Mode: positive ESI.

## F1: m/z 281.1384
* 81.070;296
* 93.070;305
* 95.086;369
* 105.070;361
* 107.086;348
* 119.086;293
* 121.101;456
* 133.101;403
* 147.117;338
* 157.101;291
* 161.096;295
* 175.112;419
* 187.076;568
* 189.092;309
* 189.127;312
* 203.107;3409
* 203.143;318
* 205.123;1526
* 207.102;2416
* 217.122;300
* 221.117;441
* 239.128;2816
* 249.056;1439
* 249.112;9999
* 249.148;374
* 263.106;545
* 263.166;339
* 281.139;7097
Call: Likely formula C15H20O5 ([M+H]+, ion C15H21O5+). tR 536 s.
Assigned peaks: 121.101 C9H13+ | 133.101 C10H13+ | 175.112 C12H15O+ | 187.076 C12H11O2+ loss of C3H10O3 | 203.107 C13H15O2+ loss of C2H6O3 | 205.123 C13H17O2+ loss of C2H4O3 | 207.102 C12H15O3+ loss of C3H6O2 | 221.117 C13H17O3+ loss of C2H4O2 | 239.128 C13H19O4+ loss of C2H2O | 249.112 C14H17O4+ loss of CH4O | 281.139 precursor

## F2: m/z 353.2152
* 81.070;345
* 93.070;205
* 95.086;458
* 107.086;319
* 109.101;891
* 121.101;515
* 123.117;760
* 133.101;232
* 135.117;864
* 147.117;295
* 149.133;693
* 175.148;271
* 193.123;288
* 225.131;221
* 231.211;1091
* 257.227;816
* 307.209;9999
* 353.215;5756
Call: Likely formula C20H32O3S ([M+H]+, ion C20H33O3S+). tR 538 s.
Assigned peaks: 95.086 C7H11+ | 109.101 C8H13+ | 121.101 C9H13+ | 123.117 C9H15+ | 135.117 C10H15+ | 149.133 C11H17+ | 231.211 C17H27+ | 257.227 C19H29+ loss of CH4O3S | 307.209 C19H31OS+ loss of CH2O2 | 353.215 precursor

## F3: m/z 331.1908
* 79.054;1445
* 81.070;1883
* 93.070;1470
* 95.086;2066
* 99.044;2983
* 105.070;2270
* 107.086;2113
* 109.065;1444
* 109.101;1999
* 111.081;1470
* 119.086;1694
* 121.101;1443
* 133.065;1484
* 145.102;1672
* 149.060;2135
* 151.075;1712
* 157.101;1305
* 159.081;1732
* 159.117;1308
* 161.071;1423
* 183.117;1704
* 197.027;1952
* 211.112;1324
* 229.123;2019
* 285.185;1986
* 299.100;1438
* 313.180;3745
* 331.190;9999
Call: Ion formula C20H27O4+; adduct and structure open. tR 538 s.
Assigned peaks: 79.054 C6H7+ | 81.070 C6H9+ | 93.070 C7H9+ | 95.086 C7H11+ | 99.044 C5H7O2+ | 105.070 C8H9+ | 107.086 C8H11+ | 109.065 C7H9O+ | 109.101 C8H13+ | 111.081 C7H11O+ | 119.086 C9H11+ | 121.101 C9H13+ | 133.065 C9H9O+ | 145.102 C11H13+ | 149.060 C9H9O2+ | 151.075 C9H11O2+ | 157.101 C12H13+ | 159.081 C11H11O+ | 159.117 C12H15+ | 183.117 C14H15+ | 211.112 C15H15O+ | 229.123 C15H17O2+ | 285.185 C19H25O2+ loss of CH2O2 | 313.180 C20H25O3+ loss of H2O | 331.190 precursor

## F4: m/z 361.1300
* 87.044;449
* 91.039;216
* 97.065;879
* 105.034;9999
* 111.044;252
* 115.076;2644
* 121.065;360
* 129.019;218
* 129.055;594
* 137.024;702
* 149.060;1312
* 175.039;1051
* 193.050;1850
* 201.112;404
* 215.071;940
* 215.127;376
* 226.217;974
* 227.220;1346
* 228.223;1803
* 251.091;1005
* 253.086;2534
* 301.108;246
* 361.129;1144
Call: Likely formula C19H20O7 ([M+H]+, ion C19H21O7+). tR 539 s.
Assigned peaks: 87.044 C4H7O2+ | 97.065 C6H9O+ | 105.034 C7H5O+ | 115.076 C6H11O2+ | 129.055 C6H9O3+ | 137.024 C7H5O3+ | 149.060 C9H9O2+ | 175.039 C10H7O3+ | 193.050 C10H9O4+ | 215.071 C13H11O3+ | 251.091 C13H15O5+ | 253.086 C16H13O3+ | 361.129 precursor

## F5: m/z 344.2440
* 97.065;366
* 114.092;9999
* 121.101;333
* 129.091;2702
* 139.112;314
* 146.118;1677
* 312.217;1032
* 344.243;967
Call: Likely formula C18H33NO5 ([M+H]+, ion C18H34NO5+). Likely class: Fatty Acyls. tR 540 s.
Structure candidates for C18H33NO5 [M+H]+, most likely first: COC(=O)CCCCCCCCC(=O)NCCCCCC(=O)OC (in silico), p=0.07 | O=C(O)CCCCCCCCCCC(=O)NCCCCCC(=O)O (in silico), p=0.04 | none of these, p=0.89
Assigned peaks: 114.092 C6H12NO+ | 129.091 C7H13O2+ | 146.118 C7H16NO2+ | 312.217 C17H30NO4+ loss of CH4O | 344.243 precursor

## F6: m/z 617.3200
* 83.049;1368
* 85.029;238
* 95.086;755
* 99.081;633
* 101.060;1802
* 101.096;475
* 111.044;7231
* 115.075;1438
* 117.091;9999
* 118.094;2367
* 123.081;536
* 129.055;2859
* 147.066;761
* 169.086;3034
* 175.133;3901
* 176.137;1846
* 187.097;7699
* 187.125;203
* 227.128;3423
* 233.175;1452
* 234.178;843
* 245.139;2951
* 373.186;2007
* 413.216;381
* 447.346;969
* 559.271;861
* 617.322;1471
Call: Ion formula C30H49O13+; adduct and structure open. tR 547 s.
Assigned peaks: 83.049 C5H7O+ | 95.086 C7H11+ | 99.081 C6H11O+ | 101.060 C5H9O2+ | 101.096 C6H13O+ | 111.044 C6H7O2+ | 115.075 C6H11O2+ | 117.091 C6H13O2+ | 123.081 C8H11O+ | 129.055 C6H9O3+ | 147.066 C6H11O4+ | 169.086 C9H13O3+ | 175.133 C9H19O3+ | 187.097 C9H15O4+ | 227.128 C12H19O4+ | 233.175 C12H25O4+ | 245.139 C12H21O5+ | 373.186 C18H29O8+ | 617.322 precursor

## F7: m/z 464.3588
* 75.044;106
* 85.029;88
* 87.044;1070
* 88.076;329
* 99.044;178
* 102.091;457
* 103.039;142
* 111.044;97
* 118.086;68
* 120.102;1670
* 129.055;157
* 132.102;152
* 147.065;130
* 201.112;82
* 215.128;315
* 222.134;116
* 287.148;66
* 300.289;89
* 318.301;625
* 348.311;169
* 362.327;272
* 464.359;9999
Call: Ion formula C24H50NO7+; adduct and structure open. tR 548 s.
Assigned peaks: 75.044 C3H7O2+ | 85.029 C4H5O2+ | 87.044 C4H7O2+ | 88.076 C4H10NO+ | 99.044 C5H7O2+ | 102.091 C5H12NO+ | 103.039 C4H7O3+ | 111.044 C6H7O2+ | 118.086 C5H12NO2+ | 120.102 C5H14NO2+ | 129.055 C6H9O3+ | 132.102 C6H14NO2+ | 147.065 C6H11O4+ | 201.112 C10H17O4+ | 215.128 C11H19O4+ | 222.134 C9H20NO5+ | 300.289 C18H38NO2+ | 318.301 C18H40NO3+ | 348.311 C19H42NO4+ | 362.327 C20H44NO4+ | 464.359 precursor

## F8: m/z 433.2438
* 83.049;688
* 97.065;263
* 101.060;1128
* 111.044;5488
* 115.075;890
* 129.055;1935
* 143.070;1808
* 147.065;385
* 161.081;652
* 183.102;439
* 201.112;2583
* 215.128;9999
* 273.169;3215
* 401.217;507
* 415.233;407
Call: Likely formula C21H36O9 ([M+H]+, ion C21H37O9+). tR 550 s.
Assigned peaks: 83.049 C5H7O+ | 101.060 C5H9O2+ | 111.044 C6H7O2+ | 115.075 C6H11O2+ | 129.055 C6H9O3+ | 143.070 C7H11O3+ | 161.081 C7H13O4+ | 183.102 C10H15O3+ | 201.112 C10H17O4+ | 215.128 C11H19O4+ | 273.169 C14H25O5+ | 401.217 C20H33O8+ loss of CH4O | 415.233 C21H35O8+ loss of H2O

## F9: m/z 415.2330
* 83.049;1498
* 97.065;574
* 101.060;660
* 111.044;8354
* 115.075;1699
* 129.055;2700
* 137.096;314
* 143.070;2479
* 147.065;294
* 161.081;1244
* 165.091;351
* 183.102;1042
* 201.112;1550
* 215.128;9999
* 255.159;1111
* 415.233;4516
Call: Ion formula C21H35O8+; adduct and structure open. tR 550 s.
Assigned peaks: 83.049 C5H7O+ | 97.065 C6H9O+ | 101.060 C5H9O2+ | 111.044 C6H7O2+ | 115.075 C6H11O2+ | 129.055 C6H9O3+ | 143.070 C7H11O3+ | 161.081 C7H13O4+ | 183.102 C10H15O3+ | 201.112 C10H17O4+ | 215.128 C11H19O4+ | 255.159 C14H23O4+ | 415.233 precursor

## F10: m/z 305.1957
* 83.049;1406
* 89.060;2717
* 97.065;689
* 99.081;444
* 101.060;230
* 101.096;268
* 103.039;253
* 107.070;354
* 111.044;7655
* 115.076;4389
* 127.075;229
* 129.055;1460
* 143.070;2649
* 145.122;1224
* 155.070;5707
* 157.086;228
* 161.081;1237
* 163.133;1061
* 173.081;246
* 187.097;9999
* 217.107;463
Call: Likely formula C15H28O6 ([M+H]+, ion C15H29O6+). Likely class: Fatty Acyls. tR 561 s.
Assigned peaks: 83.049 C5H7O+ | 89.060 C4H9O2+ | 97.065 C6H9O+ | 99.081 C6H11O+ | 111.044 C6H7O2+ | 115.076 C6H11O2+ | 129.055 C6H9O3+ | 143.070 C7H11O3+ | 145.122 C8H17O2+ | 155.070 C8H11O3+ | 161.081 C7H13O4+ | 163.133 C8H19O3+ | 187.097 C9H15O4+ | 217.107 C10H17O5+ loss of C5H12O

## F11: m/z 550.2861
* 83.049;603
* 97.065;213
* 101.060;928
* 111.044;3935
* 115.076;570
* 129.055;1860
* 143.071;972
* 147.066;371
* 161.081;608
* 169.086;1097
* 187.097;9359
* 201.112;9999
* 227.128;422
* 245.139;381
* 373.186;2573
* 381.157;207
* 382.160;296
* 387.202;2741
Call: Likely formula C25H40O12 ([M+NH4]+, ion C25H44NO12+). Likely class: Carboxylic acids and derivatives. tR 563 s.
Assigned peaks: 83.049 C5H7O+ | 101.060 C5H9O2+ | 111.044 C6H7O2+ | 115.076 C6H11O2+ | 129.055 C6H9O3+ | 143.071 C7H11O3+ | 161.081 C7H13O4+ | 169.086 C9H13O3+ | 187.097 C9H15O4+ | 201.112 C10H17O4+ | 227.128 C12H19O4+ | 373.186 C18H29O8+ | 387.202 C19H31O8+

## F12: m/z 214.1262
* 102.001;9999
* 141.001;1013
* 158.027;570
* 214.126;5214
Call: [M+H]+ of C11H19NOS: Octhilinone, CCCCCCCCn1sccc1=O. tR 566 s.
Structure candidates for C11H19NOS [M+H]+, most likely first: Octhilinone, CCCCCCCCn1sccc1=O, p=0.97 | none of these, p=0.03
Assigned peaks: 102.001 C3H4NOS+ | 214.126 precursor

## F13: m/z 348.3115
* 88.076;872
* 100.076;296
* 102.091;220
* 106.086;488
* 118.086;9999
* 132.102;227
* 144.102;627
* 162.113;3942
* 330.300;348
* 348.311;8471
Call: Likely formula C19H41NO4 ([M+H]+, ion C19H42NO4+). Likely class: Organooxygen compounds. tR 568 s.
Structure candidates for C19H41NO4 [M+H]+, most likely first: 1-[bis(2-hydroxyethyl)amino]-3-dodecoxypropan-2-ol, CCCCCCCCCCCCOCC(O)CN(CCO)CCO, p=0.47 | none of these, p=0.53
Assigned peaks: 88.076 C4H10NO+ | 106.086 C4H12NO2+ | 118.086 C5H12NO2+ | 144.102 C7H14NO2+ | 162.113 C7H16NO3+ | 348.311 precursor

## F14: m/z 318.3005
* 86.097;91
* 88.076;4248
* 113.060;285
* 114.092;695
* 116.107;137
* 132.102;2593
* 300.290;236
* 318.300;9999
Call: Ion formula C18H40NO3+; adduct and structure open. Likely class: Organooxygen compounds. tR 569 s.
Assigned peaks: 88.076 C4H10NO+ | 113.060 C6H9O2+ | 114.092 C6H12NO+ | 132.102 C6H14NO2+ | 300.290 C18H38NO2+ loss of H2O | 318.300 precursor

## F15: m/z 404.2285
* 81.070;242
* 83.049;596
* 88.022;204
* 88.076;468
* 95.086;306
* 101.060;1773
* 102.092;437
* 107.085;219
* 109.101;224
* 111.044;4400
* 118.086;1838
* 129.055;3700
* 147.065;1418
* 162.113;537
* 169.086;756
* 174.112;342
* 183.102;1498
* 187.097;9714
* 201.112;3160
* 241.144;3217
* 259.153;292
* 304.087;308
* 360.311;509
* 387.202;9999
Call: Ion formula C19H34NO8+; adduct and structure open. tR 570 s.
Assigned peaks: 83.049 C5H7O+ | 101.060 C5H9O2+ | 111.044 C6H7O2+ | 129.055 C6H9O3+ | 147.065 C6H11O4+ | 162.113 C7H16NO3+ | 169.086 C9H13O3+ | 183.102 C10H15O3+ | 187.097 C9H15O4+ | 201.112 C10H17O4+ | 241.144 C13H21O4+ | 387.202 C19H31O8+ loss of NH3

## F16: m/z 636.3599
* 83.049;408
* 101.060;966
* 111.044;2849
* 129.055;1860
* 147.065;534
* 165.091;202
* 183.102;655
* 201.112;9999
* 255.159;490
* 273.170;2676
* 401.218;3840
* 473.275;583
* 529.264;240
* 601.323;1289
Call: Likely formula C30H50O13 ([M+NH4]+, ion C30H54NO13+). tR 574 s.
Structure candidates for C30H50O13 [M+NH4]+, most likely first: O=C(O)CCCCC(=O)OCCCCOC(=O)CCCCC(=O)OCCCCOC(=O)CCCCC(=O)OCCCCO (in silico), p=0.19 | none of these, p=0.81
Assigned peaks: 83.049 C5H7O+ | 101.060 C5H9O2+ | 111.044 C6H7O2+ | 129.055 C6H9O3+ | 147.065 C6H11O4+ | 183.102 C10H15O3+ | 201.112 C10H17O4+ | 255.159 C14H23O4+ | 273.170 C14H25O5+ | 401.218 C20H33O8+ | 473.275 C24H41O9+ | 601.323 C30H49O12+ loss of H2O + NH3

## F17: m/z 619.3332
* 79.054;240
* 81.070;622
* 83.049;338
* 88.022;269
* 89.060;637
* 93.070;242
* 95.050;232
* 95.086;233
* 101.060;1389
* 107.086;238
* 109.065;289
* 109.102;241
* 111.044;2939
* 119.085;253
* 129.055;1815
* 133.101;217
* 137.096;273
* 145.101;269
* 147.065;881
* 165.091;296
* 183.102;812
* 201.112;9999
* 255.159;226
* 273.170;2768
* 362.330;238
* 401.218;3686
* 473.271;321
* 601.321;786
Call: Ion formula C30H51O13+; adduct and structure open. tR 575 s.
Assigned peaks: 81.070 C6H9+ | 89.060 C4H9O2+ | 101.060 C5H9O2+ | 111.044 C6H7O2+ | 129.055 C6H9O3+ | 147.065 C6H11O4+ | 183.102 C10H15O3+ | 201.112 C10H17O4+ | 273.170 C14H25O5+ | 401.218 C20H33O8+ | 601.321 C30H49O12+ loss of H2O

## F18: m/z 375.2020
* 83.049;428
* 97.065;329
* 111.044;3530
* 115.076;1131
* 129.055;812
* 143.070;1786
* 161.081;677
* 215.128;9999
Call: Ion formula C18H31O8+; adduct and structure open. tR 575 s.
Assigned peaks: 83.049 C5H7O+ | 111.044 C6H7O2+ | 115.076 C6H11O2+ | 129.055 C6H9O3+ | 143.070 C7H11O3+ | 161.081 C7H13O4+ | 215.128 C11H19O4+

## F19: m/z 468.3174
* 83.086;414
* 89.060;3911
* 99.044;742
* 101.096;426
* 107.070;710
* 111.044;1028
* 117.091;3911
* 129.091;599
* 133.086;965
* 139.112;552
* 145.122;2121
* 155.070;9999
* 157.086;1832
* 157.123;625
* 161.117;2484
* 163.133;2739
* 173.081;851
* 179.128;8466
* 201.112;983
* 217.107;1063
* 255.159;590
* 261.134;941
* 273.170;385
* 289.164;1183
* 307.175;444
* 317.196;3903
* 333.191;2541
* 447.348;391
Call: Likely formula C22H42O9 ([M+NH4]+, ion C22H46NO9+). tR 576 s.
Structure candidates for C22H42O9 [M+NH4]+, most likely first: CCCCOCCOCCOC(=O)CCCCC(=O)OCCOCCOCCOCC (in silico), p=0.12 | CCCCOCCOCCOC(=O)CCCCC(=O)OCCOCCOCCCCO (in silico), p=0.03 | none of these, p=0.85
Assigned peaks: 83.086 C6H11+ | 89.060 C4H9O2+ | 99.044 C5H7O2+ | 101.096 C6H13O+ | 107.070 C4H11O3+ | 111.044 C6H7O2+ | 117.091 C6H13O2+ | 129.091 C7H13O2+ | 133.086 C6H13O3+ | 139.112 C9H15O+ | 145.122 C8H17O2+ | 155.070 C8H11O3+ | 157.086 C8H13O3+ | 157.123 C9H17O2+ | 161.117 C8H17O3+ | 163.133 C8H19O3+ | 173.081 C8H13O4+ | 179.128 C8H19O4+ | 201.112 C10H17O4+ | 217.107 C10H17O5+ | 255.159 C14H23O4+ | 307.175 C14H27O7+

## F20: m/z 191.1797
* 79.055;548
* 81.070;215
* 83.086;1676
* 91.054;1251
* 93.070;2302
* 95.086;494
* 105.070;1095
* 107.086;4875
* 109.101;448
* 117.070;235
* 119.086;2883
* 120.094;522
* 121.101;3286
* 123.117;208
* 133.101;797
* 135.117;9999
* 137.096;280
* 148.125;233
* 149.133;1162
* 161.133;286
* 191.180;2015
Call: Ion formula C14H23+; adduct and structure open. May be an in-source fragment. tR 580 s.
Assigned peaks: 79.055 C6H7+ | 83.086 C6H11+ | 91.054 C7H7+ | 93.070 C7H9+ loss of C7H14 | 95.086 C7H11+ loss of C7H12 | 105.070 C8H9+ loss of C6H14 | 107.086 C8H11+ loss of C6H12 | 109.101 C8H13+ loss of C6H10 | 119.086 C9H11+ loss of C5H12 | 121.101 C9H13+ loss of C5H10 | 133.101 C10H13+ loss of C4H10 | 135.117 C10H15+ loss of C4H8 | 149.133 C11H17+ loss of C3H6 | 191.180 precursor

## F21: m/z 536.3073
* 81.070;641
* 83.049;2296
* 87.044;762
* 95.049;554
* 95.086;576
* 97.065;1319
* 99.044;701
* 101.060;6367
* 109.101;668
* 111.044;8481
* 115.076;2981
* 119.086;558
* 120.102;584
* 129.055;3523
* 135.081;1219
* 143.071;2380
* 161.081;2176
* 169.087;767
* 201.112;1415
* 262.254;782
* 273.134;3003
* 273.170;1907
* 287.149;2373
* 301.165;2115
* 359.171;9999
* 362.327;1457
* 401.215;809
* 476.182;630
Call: Likely formula C25H42O11 ([M+NH4]+, ion C25H46NO11+). tR 582 s.
Assigned peaks: 81.070 C6H9+ | 83.049 C5H7O+ | 87.044 C4H7O2+ | 95.049 C6H7O+ | 95.086 C7H11+ | 97.065 C6H9O+ | 99.044 C5H7O2+ | 101.060 C5H9O2+ | 109.101 C8H13+ | 111.044 C6H7O2+ | 115.076 C6H11O2+ | 119.086 C9H11+ | 129.055 C6H9O3+ | 135.081 C9H11O+ | 143.071 C7H11O3+ | 161.081 C7H13O4+ | 169.087 C9H13O3+ | 201.112 C10H17O4+ | 262.254 C18H32N+ | 273.134 C13H21O6+ | 273.170 C14H25O5+ | 287.149 C14H23O6+ | 301.165 C15H25O6+ | 359.171 C17H27O8+

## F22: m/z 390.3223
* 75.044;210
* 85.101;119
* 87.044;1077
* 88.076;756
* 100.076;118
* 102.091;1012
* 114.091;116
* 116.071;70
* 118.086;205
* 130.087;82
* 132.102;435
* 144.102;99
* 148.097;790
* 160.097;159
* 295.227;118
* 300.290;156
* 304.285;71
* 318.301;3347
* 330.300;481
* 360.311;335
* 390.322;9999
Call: Ion formula C21H44NO5+; adduct and structure open. tR 582 s.
Assigned peaks: 75.044 C3H7O2+ | 87.044 C4H7O2+ | 88.076 C4H10NO+ | 102.091 C5H12NO+ | 118.086 C5H12NO2+ | 132.102 C6H14NO2+ | 148.097 C6H14NO3+ | 160.097 C7H14NO3+ | 300.290 C18H38NO2+ loss of C3H6O3 | 318.301 C18H40NO3+ loss of C3H4O2 | 330.300 C19H40NO3+ loss of C2H4O2 | 360.311 C20H42NO4+ loss of CH2O | 390.322 precursor

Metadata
Source given for the study: environmental samples
Instrument: Q Exactive
Study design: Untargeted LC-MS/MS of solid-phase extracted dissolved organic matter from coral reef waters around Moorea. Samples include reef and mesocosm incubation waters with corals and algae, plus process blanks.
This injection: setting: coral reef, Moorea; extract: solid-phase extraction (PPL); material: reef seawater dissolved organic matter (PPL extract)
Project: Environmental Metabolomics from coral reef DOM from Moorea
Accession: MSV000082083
